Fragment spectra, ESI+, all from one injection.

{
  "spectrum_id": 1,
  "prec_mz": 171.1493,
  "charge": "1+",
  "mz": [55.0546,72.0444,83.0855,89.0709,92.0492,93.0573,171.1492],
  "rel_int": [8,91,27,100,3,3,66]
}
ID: Ion C9H19N2O+, likely [M+H]+ of C9H18N2O; structure open. It comes off at 5.9 min.
Possible structures for C9H18N2O [M+H]+ (probability): 3-Cyclohexyl-1,1-dimethylurea, CN(C)C(=O)NC1CCCCC1 0.28; something else 0.72

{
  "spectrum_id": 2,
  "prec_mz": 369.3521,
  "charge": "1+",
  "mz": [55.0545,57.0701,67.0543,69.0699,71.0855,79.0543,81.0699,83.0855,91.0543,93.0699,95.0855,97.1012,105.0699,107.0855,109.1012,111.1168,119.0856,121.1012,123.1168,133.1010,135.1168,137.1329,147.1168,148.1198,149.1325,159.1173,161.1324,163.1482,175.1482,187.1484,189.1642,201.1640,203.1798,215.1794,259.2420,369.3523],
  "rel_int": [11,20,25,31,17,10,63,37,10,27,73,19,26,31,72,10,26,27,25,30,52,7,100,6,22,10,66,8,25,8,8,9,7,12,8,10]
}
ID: Peaks explained: 161.1324 C12H17+, 147.1168 C11H15+, 135.1168 C10H15+, 109.1012 C8H13+, 95.0855 C7H11+, 81.0699 C6H9+. The ion is C27H45+. It comes off at 5.8 min.

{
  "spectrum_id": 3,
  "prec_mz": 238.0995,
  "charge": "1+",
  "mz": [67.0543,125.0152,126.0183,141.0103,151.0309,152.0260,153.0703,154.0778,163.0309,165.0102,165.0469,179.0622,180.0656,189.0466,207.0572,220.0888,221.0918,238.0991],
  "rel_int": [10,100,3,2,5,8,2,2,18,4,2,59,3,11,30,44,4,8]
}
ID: C13H16ClNO, seen as [M+H]+. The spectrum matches Ketamine, CNC1(c2ccccc2Cl)CCCCC1=O (MSI level 2). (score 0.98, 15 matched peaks). It comes off at 5.8 min.

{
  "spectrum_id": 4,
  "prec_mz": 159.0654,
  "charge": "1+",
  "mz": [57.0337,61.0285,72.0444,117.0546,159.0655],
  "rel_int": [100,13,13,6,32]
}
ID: Assigned ions: 117.0546 C5H9O3+, 61.0285 C2H5O2+, 57.0337 C3H5O+. The ion is C7H11O4+. It comes off at 5.9 min.
Possible structures (probability): (3-acetyloxy-2-hydroxypropyl) acetate, CC(=O)OCC(O)COC(C)=O as [M+H-H2O]+ 0.12; Glyceryl diacetate, CC(=O)OCC(CO)OC(C)=O as [M+H-H2O]+ 0.11; 2-acetyloxyprop-1-enyl acetate, CC(=O)OC=C(C)OC(C)=O as [M+H]+ 0.04; something else 0.73

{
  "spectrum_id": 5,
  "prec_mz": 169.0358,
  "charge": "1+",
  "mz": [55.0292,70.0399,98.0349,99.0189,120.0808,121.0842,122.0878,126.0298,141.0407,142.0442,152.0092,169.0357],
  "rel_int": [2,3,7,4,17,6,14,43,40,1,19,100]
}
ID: Formula C5H4N4O3, ion [M+H]+. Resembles Uric acid (O=c1[nH]c(=O)c2[nH]c(=O)[nH]c2[nH]1) but not peak for peak; possibly an isomer. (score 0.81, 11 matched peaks). It comes off at 5.7 min.

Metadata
Species: Mus musculus
Preparation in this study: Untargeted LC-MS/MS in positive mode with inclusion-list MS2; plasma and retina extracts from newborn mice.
Method: positive mode LC-MS/MS
Study: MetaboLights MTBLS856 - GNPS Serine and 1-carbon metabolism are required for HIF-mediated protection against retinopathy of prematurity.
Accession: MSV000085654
